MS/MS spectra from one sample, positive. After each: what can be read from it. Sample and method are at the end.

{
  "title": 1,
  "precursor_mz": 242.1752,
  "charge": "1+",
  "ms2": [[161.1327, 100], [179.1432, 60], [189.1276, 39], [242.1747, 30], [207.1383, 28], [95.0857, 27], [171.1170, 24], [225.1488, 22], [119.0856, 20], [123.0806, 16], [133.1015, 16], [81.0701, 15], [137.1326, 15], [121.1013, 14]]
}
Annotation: The ion is C13H24NO3+. Confidence 0.99. Retention time: 6.4 min.
Fragment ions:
  m/z 81.0701 C6H9+
  m/z 95.0857 C7H11+
  m/z 119.0856 C9H11+
  m/z 121.1013 C9H13+
  m/z 123.0806 C8H11O+
  m/z 133.1015 C10H13+
  m/z 137.1326 C10H17+
  m/z 161.1327 C12H17+ (loss of CH7NO3)
  m/z 171.1170 C13H15+ (loss of H9NO3)
  m/z 179.1432 C12H19O+ (loss of CH5NO2)
  m/z 189.1276 C13H17O+ (loss of 2 H2O + NH3)
  m/z 207.1383 C13H19O2+ (loss of H2O + NH3)
  m/z 225.1488 C13H21O3+ (loss of NH3)
  m/z 242.1747 precursor

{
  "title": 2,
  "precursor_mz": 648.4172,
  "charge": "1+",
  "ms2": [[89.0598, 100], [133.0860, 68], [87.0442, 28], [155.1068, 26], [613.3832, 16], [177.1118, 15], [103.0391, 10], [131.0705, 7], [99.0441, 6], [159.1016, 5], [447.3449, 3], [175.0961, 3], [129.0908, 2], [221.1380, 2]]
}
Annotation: C29H62NO14+; most likely C29H58O14 as [M+NH4]+. No structure assigned. Confidence 0.91. Retention time: 6.6 min.
Fragment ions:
  m/z 87.0442 C4H7O2+
  m/z 89.0598 C4H9O2+
  m/z 99.0441 C5H7O2+
  m/z 103.0391 C4H7O3+
  m/z 131.0705 C6H11O3+
  m/z 133.0860 C6H13O3+
  m/z 155.1068 C9H15O2+
  m/z 159.1016 C8H15O3+
  m/z 177.1118 C8H17O4+
Structure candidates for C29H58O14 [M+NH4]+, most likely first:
  COC(=O)CCOCCOCCOCCOCCOCCOCCOCCOCCOCCOCCOCCOC(C)C: 0.24
  C=CCOCCOCCOCCOCCOCCOCCOCCOCCOCCOCCOCCOCCOCCO: 0.20
  CC(C)(C)OC(=O)CCOCCOCCOCCOCCOCCOCCOCCOCCOCCOCCOCCO: 0.07
  other: 0.49

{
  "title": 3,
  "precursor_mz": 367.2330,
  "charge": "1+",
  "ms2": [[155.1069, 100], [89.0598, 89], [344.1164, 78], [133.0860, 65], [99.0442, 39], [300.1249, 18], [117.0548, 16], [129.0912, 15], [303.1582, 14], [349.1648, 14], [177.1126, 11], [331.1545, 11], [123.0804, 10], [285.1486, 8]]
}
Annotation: The ion is C17H35O8+. Another ion of the same compound would help confirm this. Confidence 0.94. Retention time: 5.9 min.
Fragment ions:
  m/z 89.0598 C4H9O2+
  m/z 99.0442 C5H7O2+
  m/z 117.0548 C5H9O3+
  m/z 123.0804 C8H11O+
  m/z 129.0912 C7H13O2+
  m/z 133.0860 C6H13O3+
  m/z 155.1069 C9H15O2+
  m/z 177.1126 C8H17O4+

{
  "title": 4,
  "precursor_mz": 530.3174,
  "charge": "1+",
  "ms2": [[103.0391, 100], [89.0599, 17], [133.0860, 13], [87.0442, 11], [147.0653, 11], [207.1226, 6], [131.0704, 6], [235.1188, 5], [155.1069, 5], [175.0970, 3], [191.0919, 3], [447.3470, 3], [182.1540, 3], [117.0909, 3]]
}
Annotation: C23H48NO12+; most likely C23H44O12 as [M+NH4]+. No structure assigned. Likely class: Carboxylic acids and derivatives. Confidence 0.97. Retention time: 6.5 min.
Fragment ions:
  m/z 87.0442 C4H7O2+
  m/z 89.0599 C4H9O2+
  m/z 103.0391 C4H7O3+
  m/z 131.0704 C6H11O3+
  m/z 133.0860 C6H13O3+
  m/z 147.0653 C6H11O4+
  m/z 155.1069 C9H15O2+
  m/z 207.1226 C9H19O5+
  m/z 235.1188 C10H19O6+

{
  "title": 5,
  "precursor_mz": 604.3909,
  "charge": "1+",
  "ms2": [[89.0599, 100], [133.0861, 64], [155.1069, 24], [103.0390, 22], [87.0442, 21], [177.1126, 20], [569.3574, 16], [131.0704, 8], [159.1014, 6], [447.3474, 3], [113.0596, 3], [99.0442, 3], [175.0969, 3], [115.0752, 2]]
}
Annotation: C27H58NO13+; most likely C27H54O13 as [M+NH4]+. No structure assigned. Confidence 0.96. Retention time: 6.5 min.
Fragment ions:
  m/z 87.0442 C4H7O2+
  m/z 89.0599 C4H9O2+
  m/z 103.0390 C4H7O3+
  m/z 131.0704 C6H11O3+
  m/z 133.0861 C6H13O3+
  m/z 155.1069 C9H15O2+
  m/z 159.1014 C8H15O3+
  m/z 177.1126 C8H17O4+

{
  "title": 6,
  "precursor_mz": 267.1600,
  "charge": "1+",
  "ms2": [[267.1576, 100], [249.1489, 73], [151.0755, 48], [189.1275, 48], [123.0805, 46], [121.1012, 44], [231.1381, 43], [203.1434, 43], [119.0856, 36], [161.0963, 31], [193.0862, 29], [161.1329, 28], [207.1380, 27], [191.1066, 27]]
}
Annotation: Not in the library, but it fragments like Damsin (C=C1C(=O)OC2C1CCC(C)C1CCC(=O)C12C) offset by +18.0106 = +H2O. That gives C15H23O4+. The scaffold is a hypothesis. Retention time: 6.3 min.
Fragment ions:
  m/z 119.0856 C9H11+
  m/z 121.1012 C9H13+
  m/z 123.0805 C8H11O+
  m/z 151.0755 C9H11O2+
  m/z 161.0963 C11H13O+
  m/z 161.1329 C12H17+
  m/z 189.1275 C13H17O+ (loss of C2H6O3)
  m/z 191.1066 C12H15O2+ (loss of C3H8O2)
  m/z 193.0862 C11H13O3+ (loss of C4H10O)
  m/z 203.1434 C14H19O+ (loss of CH2O2 + H2O)
  m/z 207.1380 C13H19O2+ (loss of C2H4O2)
  m/z 231.1381 C15H19O2+ (loss of 2 H2O)
  m/z 249.1489 C15H21O3+ (loss of H2O)
  m/z 267.1576 precursor

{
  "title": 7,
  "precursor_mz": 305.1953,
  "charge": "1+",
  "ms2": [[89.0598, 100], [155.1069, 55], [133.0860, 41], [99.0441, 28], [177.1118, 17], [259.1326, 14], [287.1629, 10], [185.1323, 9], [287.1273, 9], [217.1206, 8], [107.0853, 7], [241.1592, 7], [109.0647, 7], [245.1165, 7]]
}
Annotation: C15H29O6+; most likely C15H28O6 as [M+H]+. No structure assigned. Confidence 0.93. Retention time: 5.7 min.
Fragment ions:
  m/z 89.0598 C4H9O2+
  m/z 99.0441 C5H7O2+
  m/z 107.0853 C8H11+
  m/z 109.0647 C7H9O+
  m/z 133.0860 C6H13O3+
  m/z 155.1069 C9H15O2+
  m/z 177.1118 C8H17O4+
  m/z 185.1323 C14H17+

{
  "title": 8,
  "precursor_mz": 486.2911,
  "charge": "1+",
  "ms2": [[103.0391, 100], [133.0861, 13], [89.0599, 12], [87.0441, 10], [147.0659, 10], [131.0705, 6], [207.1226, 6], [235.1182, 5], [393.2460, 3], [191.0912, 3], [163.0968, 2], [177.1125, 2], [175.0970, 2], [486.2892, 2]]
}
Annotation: C21H44NO11+; most likely C21H40O11 as [M+NH4]+. No structure assigned. Likely class: Carboxylic acids and derivatives. Confidence 0.98. Retention time: 6.3 min.
Fragment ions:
  m/z 87.0441 C4H7O2+
  m/z 89.0599 C4H9O2+
  m/z 103.0391 C4H7O3+
  m/z 131.0705 C6H11O3+
  m/z 133.0861 C6H13O3+
  m/z 147.0659 C6H11O4+
  m/z 207.1226 C9H19O5+
  m/z 235.1182 C10H19O6+
  m/z 486.2892 precursor
Structure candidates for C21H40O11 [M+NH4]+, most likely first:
  C=CCOCCOCCOCCOCCOCCOCCOCCOCCOCC(=O)O: 0.31
  CC(C)(C)OC(=O)CCOCCOCCOCCOCCOCCOCCOCC(=O)O: 0.05
  other: 0.64

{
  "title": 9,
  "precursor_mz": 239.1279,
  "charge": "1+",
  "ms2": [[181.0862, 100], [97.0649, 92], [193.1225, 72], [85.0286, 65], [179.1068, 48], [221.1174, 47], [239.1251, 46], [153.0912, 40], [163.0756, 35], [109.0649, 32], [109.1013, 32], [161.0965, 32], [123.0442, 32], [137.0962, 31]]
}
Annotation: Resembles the [M+H-H2O]+ spectrum of artemisinin (CC1CCC2C(C)C(=O)OC3OC4(C)CCC1C32OO4, m/z 265.1434); the precursor differs by -C2H2. That gives C13H19O4+. The link is tentative. Retention time: 5.8 min.
Fragment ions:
  m/z 97.0649 C6H9O+
  m/z 109.0649 C7H9O+
  m/z 137.0962 C9H13O+
  m/z 153.0912 C9H13O2+ (loss of C4H6O2)
  m/z 161.0965 C11H13O+ (loss of C2H6O3)
  m/z 163.0756 C10H11O2+ (loss of C3H8O2)
  m/z 179.1068 C11H15O2+ (loss of C2H4O2)
  m/z 181.0862 C10H13O3+ (loss of C3H6O)
  m/z 193.1225 C12H17O2+ (loss of CH2O2)
  m/z 221.1174 C13H17O3+ (loss of H2O)

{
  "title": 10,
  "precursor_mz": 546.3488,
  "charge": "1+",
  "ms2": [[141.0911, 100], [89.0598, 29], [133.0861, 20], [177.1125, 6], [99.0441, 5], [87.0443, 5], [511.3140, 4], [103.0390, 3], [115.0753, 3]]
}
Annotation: C24H52NO12+; most likely C24H48O12 as [M+NH4]+. No structure assigned. Confidence 0.96. Retention time: 5.9 min.
Fragment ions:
  m/z 87.0443 C4H7O2+
  m/z 89.0598 C4H9O2+
  m/z 99.0441 C5H7O2+
  m/z 133.0861 C6H13O3+
  m/z 141.0911 C8H13O2+
  m/z 177.1125 C8H17O4+

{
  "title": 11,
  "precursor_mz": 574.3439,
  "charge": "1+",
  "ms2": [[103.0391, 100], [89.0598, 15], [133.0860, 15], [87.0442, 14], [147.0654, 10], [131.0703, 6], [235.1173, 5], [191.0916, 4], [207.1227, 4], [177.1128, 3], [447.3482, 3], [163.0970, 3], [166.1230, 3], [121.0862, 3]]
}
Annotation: C25H52NO13+; most likely C25H48O13 as [M+NH4]+. No structure assigned. Likely class: Carboxylic acids and derivatives. Confidence 0.96. Retention time: 6.5 min.
Fragment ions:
  m/z 87.0442 C4H7O2+
  m/z 89.0598 C4H9O2+
  m/z 103.0391 C4H7O3+
  m/z 131.0703 C6H11O3+
  m/z 133.0860 C6H13O3+
  m/z 147.0654 C6H11O4+
  m/z 191.0916 C8H15O5+
  m/z 235.1173 C10H19O6+

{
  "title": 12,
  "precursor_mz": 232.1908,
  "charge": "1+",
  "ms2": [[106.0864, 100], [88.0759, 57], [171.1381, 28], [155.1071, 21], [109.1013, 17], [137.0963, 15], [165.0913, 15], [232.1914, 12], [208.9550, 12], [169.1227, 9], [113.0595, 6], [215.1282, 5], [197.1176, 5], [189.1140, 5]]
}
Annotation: The ion is C12H26NO3+. Likely class: Fatty Acyls. Confidence 1.00. Retention time: 6.5 min.
Fragment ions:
  m/z 88.0759 C4H10NO+
  m/z 106.0864 C4H12NO2+
  m/z 109.1013 C8H13+
  m/z 113.0595 C6H9O2+
  m/z 137.0963 C9H13O+ (loss of C3H13NO2)
  m/z 155.1071 C9H15O2+ (loss of C3H11NO)
  m/z 169.1227 C10H17O2+ (loss of C2H9NO)
  m/z 171.1381 C10H19O2+ (loss of C2H7NO)
  m/z 232.1914 precursor

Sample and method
Source: Pseudo-nitzschia multiseries
Instrument: Q-Exactive
This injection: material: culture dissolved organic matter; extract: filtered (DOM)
Study: Pseudonitzschia Metabolomes
